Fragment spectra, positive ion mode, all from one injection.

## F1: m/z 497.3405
++++ [70-100%]: 75.026 [C3H7S+]. +++ [30-70%]: 426.282 [C27H40NOS+ (loss of H9NO3)]	444.292 [C27H42NO2S+ (loss of 2 H2O + NH3)]	462.303 [C27H44NO3S+ (loss of H2O + NH3)]	480.314 [C27H46NO4S+ (loss of NH3)]. ++ [10-30%]: 92.053 [C3H10NS+]	209.132	317.226	335.237. + [0-10%]: 79.054	98.060 [C5H8NO+]	107.086 [C8H11+]	119.085	121.101	133.101	143.086	145.101 [C11H13+]	157.101	159.116	169.102	171.118	174.094	183.117	197.133	199.148	211.148 [C16H19+]	225.163	227.143 [C16H19O+]	235.148	249.164	270.185	318.188	353.246	378.277	445.074	480.248.
Composition C27H49N2O4S+; not identified further. Likely class: Steroids and steroid derivatives. It comes off at 6.3 min.

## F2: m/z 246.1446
++++ [70-100%]: 86.096 [C5H12N+]	143.118 [C7H15N2O+]. ++ [10-30%]: 171.112 [C8H15N2O2+ (loss of C2H5NO2)]. + [0-10%]: 58.961	69.070 [C5H9+]	72.081 [C4H10N+]	110.025	141.102 [C7H13N2O+]	172.990	187.108 [C8H15N2O3+ (loss of C2H5NO)]	189.123 [C8H17N2O3+ (loss of C2H3NO)]	212.091	229.118 [C10H17N2O4+ (loss of NH3)].
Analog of Gly-Ile (CCC(C)C(NC(=O)CN)C(=O)O); mass difference +57.0215, +C2H3NO. (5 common, 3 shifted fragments) Ion C10H20N3O4+, neutral C10H19N3O4. Treat the relationship as a lead only. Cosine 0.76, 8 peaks. It comes off at 2.0 min.

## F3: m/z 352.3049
++++ [70-100%]: 89.060. +++ [30-70%]: 57.070 [C4H9+]	133.086	195.122 [C8H19O5+]	335.278 [C18H39O5+ (loss of NH3)]. ++ [10-30%]: 71.085 [C5H11+]	85.101 [C6H13+]. + [0-10%]: 73.065 [C4H9O+]	83.085 [C6H11+]	103.909	107.070 [C4H11O3+]	113.153	151.097	177.112	185.192	229.216.
Ion C18H42NO5+, likely [M+NH4]+ of C18H38O5; structure open. Likely class: Organooxygen compounds. It comes off at 7.6 min.
Structure candidates for C18H38O5 [M+NH4]+, most likely first: 2-[2-[2-(2-decoxyethoxy)ethoxy]ethoxy]ethanol, CCCCCCCCCCOCCOCCOCCOCCO, p=37%; 2-[2-[2-[2-(8-methylnonoxy)ethoxy]ethoxy]ethoxy]ethanol, CC(C)CCCCCCCOCCOCCOCCOCCO, p=5%; none of these, p=58%

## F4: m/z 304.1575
++++ [70-100%]: 304.157 [C14H26NO4S+ (precursor)]. ++ [10-30%]: 81.070 [C6H9+]	93.070 [C7H9+]	95.085 [C7H11+]	97.011 [C5H5S+]	113.059 [C6H9O2+]	182.153 [C11H20NO+]	226.894	240.141 [C13H22NOS+ (loss of CH2O2 + H2O)]	258.152 [C13H24NO2S+ (loss of CH2O2)]	286.147 [C14H24NO3S+ (loss of H2O)]. + [0-10%]: 55.055 [C4H7+]	58.995 [C2H3S+]	67.054 [C5H7+]	69.033 [C4H5O+]	69.070 [C5H9+]	76.021 [C2H6NS+]	79.054 [C6H7+]	86.990 [C3H3OS+]	87.026 [C4H7S+]	108.930	121.101 [C9H13+]	223.115 [C13H19OS+ (loss of CH7NO3)]	256.006	280.867.
Ion C14H26NO4S+, likely [M+H]+ of C14H25NO4S; structure open. Likely class: Carboxylic acids and derivatives. It comes off at 4.8 min.
Structure candidates for C14H25NO4S [M+H]+, most likely first: O=C(O)CCCCCCCCCC1NC(C(=O)O)CS1 (in silico), p=20%; none of these, p=80%

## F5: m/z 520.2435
++++ [70-100%]: 102.055 [C4H8NO2+]	520.241 [C21H38N5O8S+ (precursor)]. +++ [30-70%]: 70.065 [C4H8N+]	84.044 [C4H6NO+]	84.081 [C5H10N+]	104.053 [C4H10NS+]	129.102 [C6H13N2O+]	130.086 [C6H12NO2+]. ++ [10-30%]: 56.050 [C3H6N+]	61.011 [C2H5S+]	86.096 [C5H12N+]	98.060 [C5H8NO+]	146.064 [C6H12NOS+]	147.113 [C6H15N2O2+]	174.058 [C7H12NO2S+]	218.150 [C9H20N3O3+]. + [0-10%]: 72.081 [C4H10N+]	110.071 [C5H8N3+]	345.077	396.374	459.851.
Ion C21H38N5O8S+, likely [M+H]+ of C21H37N5O8S; structure open. Likely class: Polypeptides. It comes off at 3.1 min.
Structure candidates for C21H37N5O8S [M+H]+, most likely first: CSCCC(NC(C)=O)C(=O)NC(CCC(=O)O)C(=O)NC(C)C(=O)NC(CCCCN)C(=O)O (in silico), p=22%; none of these, p=78%

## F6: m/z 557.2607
++++ [70-100%]: 136.076 [C8H10NO+]. ++ [10-30%]: 70.065 [C4H8N+]	72.081 [C4H10N+]	91.054 [C7H7+]	120.081 [C8H10N+]	201.123 [C9H17N2O3+]	329.150 [C18H21N2O4+]. + [0-10%]: 74.060	84.044 [C4H6NO+]	86.096 [C5H12N+]	94.894	98.060	102.055 [C4H8NO2+]	116.929	119.049 [C8H7O+]	126.054	128.886	151.189	155.081	166.086 [C9H12NO2+]	183.113 [C9H15N2O2+]	229.117	275.971	346.176 [C18H24N3O4+].
Ion C28H37N4O8+, likely [M+H]+ of C28H36N4O8; structure open. Likely class: Polypeptides. It comes off at 4.2 min.
Structure candidates for C28H36N4O8 [M+H]+, most likely first: CC(C)C(NC(=O)C(N)CCC(=O)O)C(=O)NC(Cc1ccc(O)cc1)C(=O)NC(Cc1ccccc1)C(=O)O (in silico), p=20%; none of these, p=80%

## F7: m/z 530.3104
++++ [70-100%]: 458.272 [C25H34F2N5O+ (loss of C4H5F)]. +++ [30-70%]: 124.043	209.132 [C16H17+]	459.274	476.281. ++ [10-30%]: 81.070 [C6H9+]	93.070 [C7H9+]	95.085 [C7H11+]	105.070	119.086 [C9H11+]	122.027	157.101 [C12H13+]	185.132 [C14H17+]	199.148 [C15H19+]	210.136	227.142 [C16H19O+]	319.241 [C24H31+]	335.236 [C24H31O+]	336.238	337.252 [C24H33O+]	477.286	494.291	495.297. + [0-10%]: 55.054 [C4H7+]	107.085 [C8H11+]	121.101 [C9H13+]	133.101 [C10H13+]	145.101 [C11H13+]	147.117 [C11H15+]	159.117 [C12H15+]	169.101	171.117 [C13H15+]	183.117	317.226 [C24H29+]	318.229 [C17H28N5O+]	355.263.
C29H39F3N5O+ fits the precursor and fragments; [M+H]+ of C29H38F3N5O. Structure not assigned. It comes off at 5.7 min.

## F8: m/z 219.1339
++++ [70-100%]: 72.081 [C4H10N+]	132.102 [C6H14NO2+ (loss of C3H5NO2)]. +++ [30-70%]: 60.045 [C2H6NO+]	146.060	159.113 [C7H15N2O2+ (loss of C2H4O2)]. ++ [10-30%]: 219.134 [C9H19N2O4+ (precursor)]. + [0-10%]: 55.055 [C4H7+]	65.896	70.029 [C3H4NO+]	73.065	86.097 [C5H12N+]	91.069	114.092 [C6H12NO+]	128.089	131.061 [C8H7N2+ (loss of CH12O4)]	187.108 [C8H15N2O3+ (loss of CH4O)].
Ion C9H19N2O4+, likely [M+H]+ of C9H18N2O4; structure open. Likely class: Carboxylic acids and derivatives. It comes off at 2.9 min.
Structure candidates for C9H18N2O4 [M+H]+, most likely first: COC(=O)C(NC(=O)C(N)CO)C(C)C (in silico), p=18%; none of these, p=82%

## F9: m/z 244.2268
++++ [70-100%]: 62.060 [C2H8NO+]. ++ [10-30%]: 57.070 [C4H9+]	227.200 [C14H27O2+ (loss of NH3)]	244.227 [C14H30NO2+ (precursor)]. + [0-10%]: 67.054 [C5H7+]	71.086 [C5H11+]	81.070 [C6H9+]	85.101	95.086 [C7H11+]	109.101 [C8H13+]	226.216 [C14H28NO+ (loss of H2O)].
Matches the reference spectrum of N-lauroylethanolamine. Formula C14H29NO2, ion [M+H]+, structure CCCCCCCCCCCC(=O)NCCO. Chain, branch and double-bond positions are not determined. Class: Organic nitrogen compounds / Organonitrogen compounds. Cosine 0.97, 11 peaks. It comes off at 7.0 min.

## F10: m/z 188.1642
++++ [70-100%]: 62.060 [C2H8NO+]. +++ [30-70%]: 57.070 [C4H9+]. ++ [10-30%]: 127.112 [C8H15O+ (loss of C2H7NO)]	171.138 [C10H19O2+ (loss of NH3)]. + [0-10%]: 58.065 [C3H8N+]	75.074	78.989	88.022	90.024	109.102	129.102	143.082	188.165 [C10H22NO2+ (precursor)].
Composition C10H22NO2+; not identified further. Likely class: Organonitrogen compounds. It comes off at 5.3 min.

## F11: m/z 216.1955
++++ [70-100%]: 83.085 [C6H11+]	163.148 [C12H19+ (loss of 2 H2O + NH3)]. +++ [30-70%]: 55.054 [C4H7+]	57.070 [C4H9+]	69.070 [C5H9+]	81.070 [C6H9+]	97.065 [C6H9O+]	97.101 [C7H13+]	107.085 [C8H11+]	121.101 [C9H13+ (loss of C3H13NO2)]	181.159 [C12H21O+ (loss of H2O + NH3)]. ++ [10-30%]: 67.054 [C5H7+]	72.081 [C4H10N+]	79.054 [C6H7+]	93.070 [C7H9+]	95.086 [C7H11+]	100.075 [C5H10NO+]	111.080 [C7H11O+]	123.117 [C9H15+ (loss of C3H11NO2)]	125.096	135.117 [C10H15+ (loss of C2H11NO2)]	139.112 [C9H15O+ (loss of C3H11NO)]	151.941	198.186 [C12H24NO+ (loss of H2O)]	216.195 [C12H26NO2+ (precursor)]. + [0-10%]: 71.049 [C4H7O+]	71.085 [C5H11+]	83.049 [C5H7O+]	85.065 [C5H9O+]	86.060 [C4H8NO+]	86.097 [C5H12N+]	92.903	109.101 [C8H13+]	115.076 [C6H11O2+]	181.122	199.168 [C12H23O2+ (loss of NH3)].
Composition C12H26NO2+; not identified further. Likely class: Fatty Acyls. It comes off at 5.3 min.

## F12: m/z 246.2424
++++ [70-100%]: 246.243 [C14H32NO2+ (precursor)]. ++ [10-30%]: 88.076 [C4H10NO+]	91.069. + [0-10%]: 57.070 [C4H9+]	70.065 [C4H8N+]	71.085 [C5H11+]	110.099	117.998.
Composition C14H32NO2+; not identified further. It comes off at 5.4 min.
Structure candidates, most likely first: Myristic acid, CCCCCCCCCCCCCC(=O)O as [M+NH4]+, p=30%; 2-[decyl(2-hydroxyethyl)amino]ethanol, CCCCCCCCCCN(CCO)CCO as [M+H]+, p=5%; none of these, p=65%

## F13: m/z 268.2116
++++ [70-100%]: 59.049 [C3H7O+]. +++ [30-70%]: 251.186 [C12H27O5+ (loss of NH3)]. ++ [10-30%]: 117.091 [C6H13O2+]. + [0-10%]: 57.034 [C3H5O+]	62.980	64.019	71.039	82.948	174.904	176.909.
Ion C12H30NO5+, likely [M+NH4]+ of C12H26O5; structure open. Likely class: Organooxygen compounds. It comes off at 4.6 min.
Structure candidates for C12H26O5 [M+NH4]+, most likely first: 3-[3-[3-(3-hydroxypropoxy)propoxy]propoxy]propan-1-ol, OCCCOCCCOCCCOCCCO, p=48%; Tetrapropylene glycol, CC(O)COC(C)COC(C)COC(C)CO, p=23%; none of these, p=29%

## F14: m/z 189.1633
++++ [70-100%]: 105.070 [C8H9+ (loss of C6H12)]	119.086 [C9H11+ (loss of C5H10)]	189.164 [C14H21+ (precursor)]. +++ [30-70%]: 62.060	133.101 [C10H13+ (loss of C4H8)]. ++ [10-30%]: 55.055 [C4H7+]	57.070 [C4H9+]	67.054 [C5H7+]	79.054 [C6H7+]	81.070 [C6H9+]	91.064	120.965	121.973. + [0-10%]: 50.977	58.073	63.064	93.070 [C7H9+ (loss of C7H12)]	95.085 [C7H11+ (loss of C7H10)]	97.076	107.085 [C8H11+ (loss of C6H10)]	109.101 [C8H13+ (loss of C6H8)]	117.070 [C9H9+ (loss of C5H12)]	147.117 [C11H15+ (loss of C3H6)].
Composition C14H21+; not identified further. It comes off at 5.3 min.
Structure candidates for C14H22O [M+H-H2O]+, most likely first: C=CC=CC=CC=CC(O)CCCCC (in silico), p=7%; none of these, p=93%

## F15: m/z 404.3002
++++ [70-100%]: 369.263 [C21H37O5+ (loss of H2O + NH3)]. +++ [30-70%]: 67.054 [C5H7+]	81.070 [C6H9+]	95.085 [C7H11+]. ++ [10-30%]: 55.055 [C4H7+]	69.070 [C5H9+]	83.085 [C6H11+]	93.070 [C7H9+]	109.101 [C8H13+]	121.101 [C9H13+]	135.117 [C10H15+]	217.196 [C16H25+]	235.205	253.216 [C16H29O2+]	295.226. + [0-10%]: 57.070 [C4H9+]	79.054	83.081	85.065	91.055 [C7H7+]	97.101 [C7H13+]	105.070 [C8H9+]	107.086 [C8H11+]	111.117	117.055	119.086 [C9H11+]	123.117 [C9H15+]	133.101 [C10H13+]	137.133 [C10H17+]	147.117 [C11H15+]	148.103	149.133	161.133 [C12H17+]	277.216 [C18H29O2+]	351.046	352.685.
Level 3: related to the [M+NH4]+ ion of Nephrosteranic acid, CCCCCCCCCCCC1OC(=O)C(C)C1C(=O)O, with +C4H8O2 (+88.0524 Da). (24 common, 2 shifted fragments) Formula C21H38O6, [M+NH4]+. The formula is firmer than the structure. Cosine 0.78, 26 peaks. It comes off at 7.4 min.

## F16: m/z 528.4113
++++ [70-100%]: 89.060 [C4H9O2+]. +++ [30-70%]: 57.070 [C4H9+]	71.085 [C5H11+]	85.101 [C6H13+]	88.039	133.086 [C6H13O3+]	339.287. ++ [10-30%]: 55.054 [C4H7+]	83.085 [C6H11+]	98.984	155.010	177.112 [C8H17O4+]	229.216 [C14H29O2+]	342.306	343.311	511.383 [C26H55O9+ (loss of NH3)]. + [0-10%]: 57.033 [C3H5O+]	58.073	69.070 [C5H9+]	71.000	73.065 [C4H9O+]	78.023	95.085 [C7H11+]	104.107	109.101 [C8H13+]	117.091 [C6H13O2+]	141.164 [C10H21+]	161.844	221.138 [C10H21O5+]	273.243 [C16H33O3+]	283.174	341.307	371.227 [C16H35O9+]	422.274.
Composition C26H58NO9+; not identified further. Likely class: Organooxygen compounds. It comes off at 7.7 min.

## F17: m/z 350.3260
++++ [70-100%]: 89.060	151.096 [C6H15O4+]. ++ [10-30%]: 105.073. + [0-10%]: 57.070 [C4H9+]	71.085 [C5H11+]	91.069	107.070 [C4H11O3+]	132.847	133.086	133.104	171.120	248.747	292.323.
Ion C19H44NO4+, likely [M+NH4]+ of C19H40O4; structure open. Likely class: Organooxygen compounds. It comes off at 8.5 min.
Structure candidates for C19H40O4 [M+NH4]+, most likely first: 2-[2-(2-tridecoxyethoxy)ethoxy]ethanol, CCCCCCCCCCCCCOCCOCCOCCO, p=50%; 2-[2-(2-tridecan-2-yloxyethoxy)ethoxy]ethanol, CCCCCCCCCCCC(C)OCCOCCOCCO, p=9%; none of these, p=41%

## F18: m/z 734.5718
++++ [70-100%]: 184.073 [C5H15NO4P+]. +++ [30-70%]: 67.054 [C5H7+]	86.096 [C5H12N+]	101.040. ++ [10-30%]: 55.054 [C4H7+]	81.070 [C6H9+]	93.070 [C7H9+]	95.086 [C7H11+]	125.000 [C2H6O4P+]	157.067	337.272	437.306. + [0-10%]: 57.034 [C3H5O+]	60.081 [C3H10N+]	69.070 [C5H9+]	71.073	79.054 [C6H7+]	83.085 [C6H11+]	91.066	100.044	104.107 [C5H14NO+]	105.070 [C8H9+]	107.085 [C8H11+]	109.101 [C8H13+]	119.086 [C9H11+]	121.101 [C9H13+]	263.236 [C18H31O+]	305.255	338.657	448.794	596.309	599.497	604.818	699.530 [C40H76O7P+ (loss of H2O + NH3)]	706.163	734.572 [C40H81NO8P+ (precursor)].
Fragments are those of a phosphatidylcholine. Mass fits PC 32:0, C40H80NO8P, as [M+H]+. It comes off at 8.4 min.

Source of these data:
Species: Mus musculus
MS platform: Q Exactive
Extract: 70% methanol
Genotype: Baat knockout
Material: ileum
Dataset: BAAT knockout mouse metabolome
Tags: Mouse, bile acid, BAAT
